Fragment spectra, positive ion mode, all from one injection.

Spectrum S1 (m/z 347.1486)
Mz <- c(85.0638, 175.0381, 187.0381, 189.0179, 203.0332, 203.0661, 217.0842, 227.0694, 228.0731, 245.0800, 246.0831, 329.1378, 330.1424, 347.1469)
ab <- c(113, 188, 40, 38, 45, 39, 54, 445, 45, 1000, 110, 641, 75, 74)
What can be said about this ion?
Composition C19H23O6+; not identified further. Likely class: Coumarins and derivatives. Elutes at 355 s.
Annotated peaks: 85.0638 C5H9O+; 175.0381 C10H7O3+; 203.0332 C11H7O4+; 217.0842 C13H13O3+; 227.0694 C14H11O3+; 245.0800 C14H13O4+; 329.1378 C19H21O5+ (loss of H2O); 347.1469 C19H23O6+ precursor

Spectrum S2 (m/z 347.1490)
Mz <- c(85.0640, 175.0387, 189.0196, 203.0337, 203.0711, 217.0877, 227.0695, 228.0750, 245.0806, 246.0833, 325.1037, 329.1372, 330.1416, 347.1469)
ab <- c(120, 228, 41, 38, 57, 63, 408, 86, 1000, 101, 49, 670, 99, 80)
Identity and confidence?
Likely formula C19H22O6 ([M+H]+, ion C19H23O6+). Likely class: Coumarins and derivatives. Elutes at 354 s.
Annotated peaks: 85.0640 C5H9O+; 175.0387 C10H7O3+; 203.0711 C12H11O3+; 227.0695 C14H11O3+; 245.0806 C14H13O4+; 329.1372 C19H21O5+ (loss of H2O); 347.1469 C19H23O6+ precursor
Possible structures for C19H22O6 [M+H]+ (probability): CC(C)CC(=O)OC1C(O)c2c(ccc3ccc(=O)oc23)OC1(C)C 47%; CCC(C)C(=O)OC1C(O)c2c(ccc3ccc(=O)oc23)OC1(C)C 8%; CC(C)CC(=O)OC1c2c(ccc3ccc(=O)oc23)OC(C)(C)C1O 3%; something else 42%

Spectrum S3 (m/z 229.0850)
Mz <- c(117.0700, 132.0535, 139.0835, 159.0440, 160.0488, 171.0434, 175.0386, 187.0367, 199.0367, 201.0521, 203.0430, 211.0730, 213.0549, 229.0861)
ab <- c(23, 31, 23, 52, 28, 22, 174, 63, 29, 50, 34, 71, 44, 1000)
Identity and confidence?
Composition C14H13O3+; not identified further. Elutes at 252 s.
Annotated peaks: 117.0700 C9H9+; 159.0440 C10H7O2+ (loss of C4H6O); 171.0434 C11H7O2+ (loss of C3H6O); 175.0386 C10H7O3+ (loss of C4H6); 187.0367 C11H7O3+ (loss of C3H6); 199.0367 C12H7O3+ (loss of C2H6); 201.0521 C12H9O3+ (loss of C2H4); 211.0730 C14H11O2+ (loss of H2O); 213.0549 C13H9O3+ (loss of CH4); 229.0861 C14H13O3+ precursor

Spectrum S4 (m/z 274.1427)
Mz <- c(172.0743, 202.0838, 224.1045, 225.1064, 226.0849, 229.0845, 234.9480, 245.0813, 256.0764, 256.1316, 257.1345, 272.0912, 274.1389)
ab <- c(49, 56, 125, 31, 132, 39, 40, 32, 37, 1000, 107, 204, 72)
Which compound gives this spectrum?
Likely formula C16H19NO3 ([M+H]+, ion C16H20NO3+). Likely class: Quinolines and derivatives. Elutes at 266 s.
Annotated peaks: 172.0743 C11H10NO+; 202.0838 C12H12NO2+ (loss of C4H8O); 224.1045 C15H14NO+ (loss of CH6O2); 226.0849 C14H12NO2+ (loss of C2H8O); 256.1316 C16H18NO2+ (loss of H2O)
Possible structures for C16H19NO3 [M+H]+ (probability): COc1c(C=CC(C)(C)O)c(=O)n(C)c2ccccc12 30%; something else 70%

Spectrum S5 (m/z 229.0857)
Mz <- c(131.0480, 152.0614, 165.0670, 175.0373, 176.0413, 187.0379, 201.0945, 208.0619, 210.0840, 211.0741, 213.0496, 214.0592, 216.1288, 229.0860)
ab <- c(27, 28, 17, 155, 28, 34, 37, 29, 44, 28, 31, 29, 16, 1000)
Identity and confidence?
Composition C14H13O3+; not identified further. Elutes at 246 s.
Annotated peaks: 131.0480 C9H7O+ (loss of C5H6O2); 175.0373 C10H7O3+ (loss of C4H6); 187.0379 C11H7O3+ (loss of C3H6); 211.0741 C14H11O2+ (loss of H2O); 229.0860 C14H13O3+ precursor

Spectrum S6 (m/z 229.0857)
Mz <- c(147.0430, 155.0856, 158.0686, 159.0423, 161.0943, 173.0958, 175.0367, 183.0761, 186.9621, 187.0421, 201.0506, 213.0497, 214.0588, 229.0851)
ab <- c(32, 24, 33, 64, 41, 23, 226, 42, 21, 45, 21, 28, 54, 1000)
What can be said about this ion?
Composition C14H13O3+; not identified further. Elutes at 292 s.
Annotated peaks: 147.0430 C9H7O2+ (loss of C5H6O); 155.0856 C12H11+ (loss of C2H2O3); 159.0423 C10H7O2+ (loss of C4H6O); 173.0958 C12H13O+ (loss of C2O2); 175.0367 C10H7O3+ (loss of C4H6); 229.0851 C14H13O3+ precursor

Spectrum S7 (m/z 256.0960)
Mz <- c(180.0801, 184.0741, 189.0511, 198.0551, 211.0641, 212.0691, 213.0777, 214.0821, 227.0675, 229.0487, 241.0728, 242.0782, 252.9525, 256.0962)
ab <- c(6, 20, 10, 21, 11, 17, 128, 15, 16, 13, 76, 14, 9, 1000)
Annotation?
Likely formula C15H13NO3 ([M+H]+, ion C15H14NO3+). Elutes at 335 s.
Annotated peaks: 180.0801 C13H10N+ (loss of C2H4O3); 184.0741 C12H10NO+ (loss of C3H4O2); 198.0551 C12H8NO2+ (loss of C3H6O); 212.0691 C13H10NO2+ (loss of C2H4O); 227.0675 C14H11O3+ (loss of CH3N); 256.0962 C15H14NO3+ precursor

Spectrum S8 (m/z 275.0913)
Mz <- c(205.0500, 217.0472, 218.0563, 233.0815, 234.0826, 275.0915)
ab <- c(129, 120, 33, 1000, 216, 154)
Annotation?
Composition C15H15O5+; not identified further. Elutes at 386 s.
Annotated peaks: 205.0500 C11H9O4+ (loss of C4H6O); 217.0472 C12H9O4+ (loss of C3H6O); 233.0815 C13H13O4+ (loss of C2H2O); 275.0915 C15H15O5+ precursor

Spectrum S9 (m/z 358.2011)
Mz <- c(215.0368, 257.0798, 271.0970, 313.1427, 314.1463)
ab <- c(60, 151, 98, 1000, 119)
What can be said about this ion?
Composition C21H28NO4+; not identified further. Elutes at 408 s.
Annotated peaks: 257.0798 C15H13O4+; 271.0970 C16H15O4+ (loss of C5H13N); 313.1427 C19H21O4+ (loss of C2H7N)

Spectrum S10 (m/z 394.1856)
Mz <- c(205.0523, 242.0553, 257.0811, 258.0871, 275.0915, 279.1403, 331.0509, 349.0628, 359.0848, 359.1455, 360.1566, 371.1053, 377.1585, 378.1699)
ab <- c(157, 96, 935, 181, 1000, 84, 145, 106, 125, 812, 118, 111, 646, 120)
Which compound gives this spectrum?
Likely formula C20H24O7 ([M+NH4]+, ion C20H28NO7+). Likely class: Coumarins and derivatives. Elutes at 384 s.
Annotated peaks: 275.0915 C15H15O5+; 279.1403 C12H23O7+; 359.1455 C20H23O6+ (loss of H2O + NH3); 377.1585 C20H25O7+ (loss of NH3)
Possible structures for C20H24O7 [M+NH4]+ (probability): Grandmarin isovalerate, COc1cc2c(c3oc(=O)ccc13)C(O)C(OC(=O)CC(C)C)C(C)(C)O2 6%; COc1ccc2ccc(=O)oc2c1C1OC1C(C)(O)COC(=O)CC(C)C 4%; something else 90%

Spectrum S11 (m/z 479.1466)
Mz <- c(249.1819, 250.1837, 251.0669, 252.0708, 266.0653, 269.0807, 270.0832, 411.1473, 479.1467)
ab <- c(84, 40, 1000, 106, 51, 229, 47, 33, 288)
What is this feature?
Composition C28H24NaO6+; not identified further. Elutes at 358 s.
Annotated peaks: 269.0807 C16H13O4+; 479.1467 C28H24NaO6+ precursor

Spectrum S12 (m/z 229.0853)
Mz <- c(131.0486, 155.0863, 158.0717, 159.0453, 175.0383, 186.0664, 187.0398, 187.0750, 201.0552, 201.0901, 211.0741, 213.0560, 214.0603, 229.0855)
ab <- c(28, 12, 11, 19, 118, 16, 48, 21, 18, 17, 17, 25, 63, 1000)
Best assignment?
Composition C14H13O3+; not identified further. May be an in-source fragment. Elutes at 387 s.
Annotated peaks: 131.0486 C9H7O+ (loss of C5H6O2); 155.0863 C12H11+ (loss of C2H2O3); 175.0383 C10H7O3+ (loss of C4H6); 187.0398 C11H7O3+ (loss of C3H6); 187.0750 C12H11O2+ (loss of C2H2O); 201.0552 C12H9O3+ (loss of C2H4); 201.0901 C13H13O2+ (loss of CO); 211.0741 C14H11O2+ (loss of H2O); 229.0855 C14H13O3+ precursor

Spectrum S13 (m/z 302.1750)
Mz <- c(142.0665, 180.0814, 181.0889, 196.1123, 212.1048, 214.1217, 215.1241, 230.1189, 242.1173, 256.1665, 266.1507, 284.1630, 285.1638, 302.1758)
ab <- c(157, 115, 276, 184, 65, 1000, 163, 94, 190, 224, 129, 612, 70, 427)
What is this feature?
Likely formula C18H23NO3 ([M+H]+, ion C18H24NO3+). Likely class: Indoles and derivatives. Elutes at 271 s.
Annotated peaks: 196.1123 C14H14N+; 212.1048 C14H14NO+ (loss of C4H10O2); 214.1217 C14H16NO+ (loss of C4H8O2); 242.1173 C15H16NO2+ (loss of C3H8O); 256.1665 C17H22NO+ (loss of CH2O2); 266.1507 C18H20NO+ (loss of 2 H2O); 284.1630 C18H22NO2+ (loss of H2O); 302.1758 C18H24NO3+ precursor

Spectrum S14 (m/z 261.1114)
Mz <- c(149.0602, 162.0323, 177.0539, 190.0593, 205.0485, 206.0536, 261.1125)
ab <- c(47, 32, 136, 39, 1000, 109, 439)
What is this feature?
Likely formula C15H16O4 ([M+H]+, ion C15H17O4+). Likely class: Coumarins and derivatives. Elutes at 320 s.
Annotated peaks: 149.0602 C9H9O2+; 177.0539 C10H9O3+ (loss of C5H8O); 205.0485 C11H9O4+ (loss of C4H8); 261.1125 C15H17O4+ precursor

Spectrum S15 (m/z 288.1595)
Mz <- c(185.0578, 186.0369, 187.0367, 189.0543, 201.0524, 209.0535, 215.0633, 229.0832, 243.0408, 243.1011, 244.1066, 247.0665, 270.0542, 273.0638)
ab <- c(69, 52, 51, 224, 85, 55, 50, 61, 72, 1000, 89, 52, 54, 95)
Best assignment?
Composition C17H22NO3+; not identified further. Elutes at 364 s.
Annotated peaks: 185.0578 C12H9O2+; 187.0367 C11H7O3+; 189.0543 C11H9O3+ (loss of C6H13N); 201.0524 C12H9O3+ (loss of C5H13N); 229.0832 C14H13O3+ (loss of C3H9N); 243.1011 C15H15O3+ (loss of C2H7N)

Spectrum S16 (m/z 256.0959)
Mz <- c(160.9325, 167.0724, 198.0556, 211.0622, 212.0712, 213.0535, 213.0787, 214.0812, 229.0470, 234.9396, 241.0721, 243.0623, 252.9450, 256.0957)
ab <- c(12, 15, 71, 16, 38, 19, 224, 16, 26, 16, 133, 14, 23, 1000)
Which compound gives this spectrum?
Likely formula C15H13NO3 ([M+H]+, ion C15H14NO3+). Elutes at 336 s.
Annotated peaks: 198.0556 C12H8NO2+ (loss of C3H6O); 212.0712 C13H10NO2+ (loss of C2H4O); 213.0535 C13H9O3+ (loss of C2H5N); 256.0957 C15H14NO3+ precursor

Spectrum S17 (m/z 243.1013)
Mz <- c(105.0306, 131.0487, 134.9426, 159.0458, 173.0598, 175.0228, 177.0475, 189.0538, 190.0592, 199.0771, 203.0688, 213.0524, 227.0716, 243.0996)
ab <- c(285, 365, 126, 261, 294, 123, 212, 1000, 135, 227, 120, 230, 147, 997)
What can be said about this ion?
Composition C15H15O3+; not identified further. Likely class: Coumarins and derivatives. May be an in-source fragment. Elutes at 394 s.
Annotated peaks: 131.0487 C9H7O+; 173.0598 C11H9O2+ (loss of C4H6O); 189.0538 C11H9O3+ (loss of C4H6); 203.0688 C12H11O3+ (loss of C3H4); 213.0524 C13H9O3+ (loss of C2H6); 243.0996 C15H15O3+ precursor

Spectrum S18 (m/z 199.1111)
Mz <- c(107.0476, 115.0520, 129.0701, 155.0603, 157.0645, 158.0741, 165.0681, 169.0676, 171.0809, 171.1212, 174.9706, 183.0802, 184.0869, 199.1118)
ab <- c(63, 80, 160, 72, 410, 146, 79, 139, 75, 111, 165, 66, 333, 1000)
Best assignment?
Composition C14H15O+; not identified further. Elutes at 277 s.
Annotated peaks: 107.0476 C7H7O+ (loss of C7H8); 129.0701 C10H9+ (loss of C4H6O); 157.0645 C11H9O+ (loss of C3H6); 165.0681 C13H9+ (loss of CH6O); 171.0809 C12H11O+ (loss of C2H4); 183.0802 C13H11O+ (loss of CH4); 199.1118 C14H15O+ precursor

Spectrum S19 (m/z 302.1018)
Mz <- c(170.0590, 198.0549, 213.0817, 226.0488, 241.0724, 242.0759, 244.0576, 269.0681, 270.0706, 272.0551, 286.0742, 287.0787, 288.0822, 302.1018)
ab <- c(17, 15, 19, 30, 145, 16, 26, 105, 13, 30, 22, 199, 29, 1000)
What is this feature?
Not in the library, but it fragments like 2-hydroxy-1,3-dimethoxy-10-methylacridin-9-one (COc1cc2c(c(OC)c1O)c(=O)c1ccccc1n2C) offset by +15.9949 = +O. Likely C16H15NO5, observed as [M+H]+. Likely change: an extra oxygen (hydroxylated or oxidized form). The scaffold is a hypothesis. Elutes at 262 s.
Annotated peaks: 170.0590 C11H8NO+; 198.0549 C12H8NO2+; 226.0488 C13H8NO3+ (loss of C3H8O2); 244.0576 C13H10NO4+ (loss of C3H6O); 272.0551 C14H10NO5+ (loss of C2H6); 302.1018 C16H16NO5+ precursor

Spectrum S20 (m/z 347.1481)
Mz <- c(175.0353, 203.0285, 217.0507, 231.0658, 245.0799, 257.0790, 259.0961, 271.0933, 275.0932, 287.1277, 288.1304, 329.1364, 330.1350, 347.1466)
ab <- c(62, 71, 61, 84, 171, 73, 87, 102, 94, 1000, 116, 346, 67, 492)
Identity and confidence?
Likely formula C19H22O6 ([M+H]+, ion C19H23O6+). Likely class: Coumarins and derivatives. Elutes at 312 s.
Annotated peaks: 231.0658 C13H11O4+; 245.0799 C14H13O4+; 257.0790 C15H13O4+ (loss of C4H10O2); 259.0961 C15H15O4+ (loss of C4H8O2); 271.0933 C16H15O4+ (loss of C3H8O2); 287.1277 C17H19O4+ (loss of C2H4O2); 329.1364 C19H21O5+ (loss of H2O)

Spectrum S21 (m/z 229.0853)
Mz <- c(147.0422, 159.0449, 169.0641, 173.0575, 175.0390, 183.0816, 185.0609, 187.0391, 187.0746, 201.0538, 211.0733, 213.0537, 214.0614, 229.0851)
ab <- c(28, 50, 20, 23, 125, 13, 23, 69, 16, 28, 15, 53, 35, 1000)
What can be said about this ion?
Likely formula C14H12O3 ([M+H]+, ion C14H13O3+). Elutes at 356 s.
Annotated peaks: 147.0422 C9H7O2+ (loss of C5H6O); 169.0641 C12H9O+ (loss of C2H4O2); 173.0575 C11H9O2+ (loss of C3H4O); 175.0390 C10H7O3+ (loss of C4H6); 187.0391 C11H7O3+ (loss of C3H6); 187.0746 C12H11O2+ (loss of C2H2O); 201.0538 C12H9O3+ (loss of C2H4); 211.0733 C14H11O2+ (loss of H2O); 213.0537 C13H9O3+ (loss of CH4); 229.0851 C14H13O3+ precursor
Possible structures for C14H12O3 [M+H]+ (probability): Seselin, CC1(C)C=Cc2c(ccc3ccc(=O)oc23)O1 19%; Xanthyletin, CC1(C)C=Cc2cc3ccc(=O)oc3cc2O1 11%; something else 70%

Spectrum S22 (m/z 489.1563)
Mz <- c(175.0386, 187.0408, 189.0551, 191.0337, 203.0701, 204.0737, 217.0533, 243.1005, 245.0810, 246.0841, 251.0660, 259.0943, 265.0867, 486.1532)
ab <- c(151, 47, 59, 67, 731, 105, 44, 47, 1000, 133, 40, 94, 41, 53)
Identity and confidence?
Composition C28H25O8+; not identified further. Likely class: Coumarins and derivatives. Elutes at 385 s.
Annotated peaks: 175.0386 C10H7O3+; 189.0551 C11H9O3+; 191.0337 C10H7O4+; 203.0701 C12H11O3+; 243.1005 C15H15O3+; 245.0810 C14H13O4+; 259.0943 C15H15O4+; 265.0867 C17H13O3+

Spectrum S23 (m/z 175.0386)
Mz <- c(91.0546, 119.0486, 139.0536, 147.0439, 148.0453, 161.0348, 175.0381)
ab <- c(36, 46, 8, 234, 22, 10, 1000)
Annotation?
Composition C10H7O3+; not identified further. Elutes at 329 s.
Annotated peaks: 91.0546 C7H7+ (loss of C3O3); 119.0486 C8H7O+ (loss of C2O2); 147.0439 C9H7O2+ (loss of CO); 175.0381 C10H7O3+ precursor

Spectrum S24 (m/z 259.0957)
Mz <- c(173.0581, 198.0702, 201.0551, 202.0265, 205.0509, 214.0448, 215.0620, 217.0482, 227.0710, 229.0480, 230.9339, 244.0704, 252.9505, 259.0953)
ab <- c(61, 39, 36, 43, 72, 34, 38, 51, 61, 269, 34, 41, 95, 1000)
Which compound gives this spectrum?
Composition C15H15O4+; not identified further. Elutes at 253 s.
Annotated peaks: 173.0581 C11H9O2+ (loss of C4H6O2); 201.0551 C12H9O3+ (loss of C3H6O); 217.0482 C12H9O4+ (loss of C3H6); 227.0710 C14H11O3+ (loss of CH4O); 229.0480 C13H9O4+ (loss of C2H6); 259.0953 C15H15O4+ precursor
Possible structures for C15H14O4 [M+H]+ (probability): Xanthoxyletin, COc1c2c(cc3oc(=O)ccc13)OC(C)(C)C=C2 9%; 5-Methoxyseselin, COc1cc2c(c3oc(=O)ccc13)C=CC(C)(C)O2 6%; 4-methoxy-8,8-dimethylpyrano[2,3-f]chromen-2-one, COc1cc(=O)oc2c3c(ccc12)OC(C)(C)C=C3 5%; Alloxanthoxyletin, COc1cc2oc(=O)ccc2c2c1C=CC(C)(C)O2 4%; something else 76%

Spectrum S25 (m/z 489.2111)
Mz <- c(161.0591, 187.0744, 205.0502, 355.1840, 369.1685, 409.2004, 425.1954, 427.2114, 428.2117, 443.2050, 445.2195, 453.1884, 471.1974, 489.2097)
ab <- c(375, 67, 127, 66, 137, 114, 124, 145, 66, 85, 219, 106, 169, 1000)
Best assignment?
Likely formula C26H32O9 ([M+H]+, ion C26H33O9+). Elutes at 258 s.
Annotated peaks: 161.0591 C10H9O2+; 187.0744 C12H11O2+; 205.0502 C11H9O4+; 369.1685 C22H25O5+; 409.2004 C25H29O5+ (loss of CH4O4); 425.1954 C25H29O6+ (loss of CH2O2 + H2O); 427.2114 C25H31O6+ (loss of CH2O3); 443.2050 C25H31O7+ (loss of CH2O2); 445.2195 C25H33O7+ (loss of CO2); 453.1884 C26H29O7+ (loss of 2 H2O); 471.1974 C26H31O8+ (loss of H2O); 489.2097 C26H33O9+ precursor

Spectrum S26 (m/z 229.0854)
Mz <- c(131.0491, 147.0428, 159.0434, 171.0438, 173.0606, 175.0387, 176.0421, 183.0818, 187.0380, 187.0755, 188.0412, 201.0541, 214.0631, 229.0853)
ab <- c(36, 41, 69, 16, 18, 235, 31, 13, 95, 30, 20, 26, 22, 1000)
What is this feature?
Composition C14H13O3+; not identified further. Elutes at 282 s.
Annotated peaks: 131.0491 C9H7O+ (loss of C5H6O2); 147.0428 C9H7O2+ (loss of C5H6O); 159.0434 C10H7O2+ (loss of C4H6O); 171.0438 C11H7O2+ (loss of C3H6O); 175.0387 C10H7O3+ (loss of C4H6); 187.0380 C11H7O3+ (loss of C3H6); 187.0755 C12H11O2+ (loss of C2H2O); 201.0541 C12H9O3+ (loss of C2H4); 229.0853 C14H13O3+ precursor

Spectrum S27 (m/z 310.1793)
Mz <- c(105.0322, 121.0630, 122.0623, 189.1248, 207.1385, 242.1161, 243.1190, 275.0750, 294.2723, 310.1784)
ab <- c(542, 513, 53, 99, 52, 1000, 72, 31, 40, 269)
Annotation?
Composition C20H24NO2+; not identified further. Likely class: Benzene and substituted derivatives. Elutes at 395 s.
Annotated peaks: 105.0322 C7H5O+; 121.0630 C8H9O+; 207.1385 C13H19O2+; 242.1161 C15H16NO2+ (loss of C5H8); 310.1784 C20H24NO2+ precursor

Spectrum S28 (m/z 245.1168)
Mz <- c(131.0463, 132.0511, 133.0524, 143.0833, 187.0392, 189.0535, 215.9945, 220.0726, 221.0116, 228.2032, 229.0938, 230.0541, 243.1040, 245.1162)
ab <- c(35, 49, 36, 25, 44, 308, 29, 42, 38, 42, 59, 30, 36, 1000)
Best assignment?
[M+H]+ of C15H16O3: Osthole, COc1ccc2ccc(=O)oc2c1CC=C(C)C, or an isomer much like it. Likely class: Coumarins and derivatives. Elutes at 412 s.
Annotated peaks: 187.0392 C11H7O3+ (loss of C4H10); 189.0535 C11H9O3+ (loss of C4H8); 245.1162 C15H17O3+ precursor
Possible structures for C15H16O3 [M+H]+ (probability): Osthole, COc1ccc2ccc(=O)oc2c1CC=C(C)C 44%; something else 56%

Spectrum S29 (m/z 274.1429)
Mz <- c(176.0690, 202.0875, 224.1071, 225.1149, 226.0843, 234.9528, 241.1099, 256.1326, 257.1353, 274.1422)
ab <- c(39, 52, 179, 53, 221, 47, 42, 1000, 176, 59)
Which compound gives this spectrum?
Likely formula C16H19NO3 ([M+H]+, ion C16H20NO3+). Likely class: Quinolines and derivatives. Elutes at 265 s.
Annotated peaks: 224.1071 C15H14NO+ (loss of CH6O2); 226.0843 C14H12NO2+ (loss of C2H8O); 256.1326 C16H18NO2+ (loss of H2O); 274.1422 C16H20NO3+ precursor
Possible structures for C16H19NO3 [M+H]+ (probability): COc1c(C=CC(C)(C)O)c(=O)n(C)c2ccccc12 45%; something else 55%

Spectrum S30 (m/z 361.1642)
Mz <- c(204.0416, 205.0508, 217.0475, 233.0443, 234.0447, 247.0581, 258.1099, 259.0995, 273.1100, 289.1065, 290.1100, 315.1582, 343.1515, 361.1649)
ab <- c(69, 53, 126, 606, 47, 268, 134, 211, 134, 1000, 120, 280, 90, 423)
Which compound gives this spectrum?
Likely formula C20H24O6 ([M+H]+, ion C20H25O6+). Elutes at 301 s.
Annotated peaks: 217.0475 C12H9O4+; 233.0443 C12H9O5+; 247.0581 C13H11O5+; 273.1100 C16H17O4+ (loss of C4H8O2); 289.1065 C16H17O5+ (loss of C4H8O); 315.1582 C19H23O4+ (loss of CH2O2); 343.1515 C20H23O5+ (loss of H2O); 361.1649 C20H25O6+ precursor

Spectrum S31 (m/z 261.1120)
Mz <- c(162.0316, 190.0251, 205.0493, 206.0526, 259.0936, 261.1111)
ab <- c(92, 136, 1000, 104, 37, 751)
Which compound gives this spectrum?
Composition C15H17O4+; not identified further. Elutes at 307 s.
Annotated peaks: 205.0493 C11H9O4+ (loss of C4H8); 261.1111 C15H17O4+ precursor

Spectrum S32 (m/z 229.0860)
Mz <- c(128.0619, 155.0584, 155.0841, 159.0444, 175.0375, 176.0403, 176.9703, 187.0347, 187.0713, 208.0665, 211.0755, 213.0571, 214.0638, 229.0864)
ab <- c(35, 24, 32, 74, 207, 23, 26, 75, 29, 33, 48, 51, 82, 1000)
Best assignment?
Composition C14H13O3+; not identified further. Elutes at 239 s.
Annotated peaks: 155.0841 C12H11+ (loss of C2H2O3); 159.0444 C10H7O2+ (loss of C4H6O); 175.0375 C10H7O3+ (loss of C4H6); 211.0755 C14H11O2+ (loss of H2O); 229.0864 C14H13O3+ precursor
Possible structures (probability): angenomalin, C=C(C)C1Cc2c(ccc3ccc(=O)oc23)O1 as [M+H]+ 7%; Marmesin, CC(C)(O)C1Cc2cc3ccc(=O)oc3cc2O1 as [M+H-H2O]+ 6%; 2-prop-1-en-2-yl-2,3-dihydrofuro[2,3-g]chromen-6-one, C=C(C)C1Cc2cc3oc(=O)ccc3cc2O1 as [M+H]+ 5%; something else 82%

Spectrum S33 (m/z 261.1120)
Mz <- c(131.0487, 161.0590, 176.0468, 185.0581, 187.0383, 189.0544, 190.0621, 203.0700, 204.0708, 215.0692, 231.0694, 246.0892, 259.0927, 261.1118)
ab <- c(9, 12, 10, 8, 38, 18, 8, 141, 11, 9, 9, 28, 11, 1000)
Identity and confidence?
Composition C15H17O4+; not identified further. Elutes at 238 s.
Annotated peaks: 131.0487 C9H7O+; 161.0590 C10H9O2+; 185.0581 C12H9O2+ (loss of C3H8O2); 187.0383 C11H7O3+ (loss of C4H10O); 189.0544 C11H9O3+ (loss of C4H8O); 203.0700 C12H11O3+ (loss of C3H6O); 215.0692 C13H11O3+ (loss of C2H6O); 261.1118 C15H17O4+ precursor

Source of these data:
Sample origin: Citrus sinensis
MS platform: maXis 4G
Preparation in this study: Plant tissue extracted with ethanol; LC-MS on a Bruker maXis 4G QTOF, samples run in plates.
Strain: Hamlin
Health: Sick
Hlb disease rating: 3.5
Material: Roots
Genotype: rootstock: Swingle
Dataset: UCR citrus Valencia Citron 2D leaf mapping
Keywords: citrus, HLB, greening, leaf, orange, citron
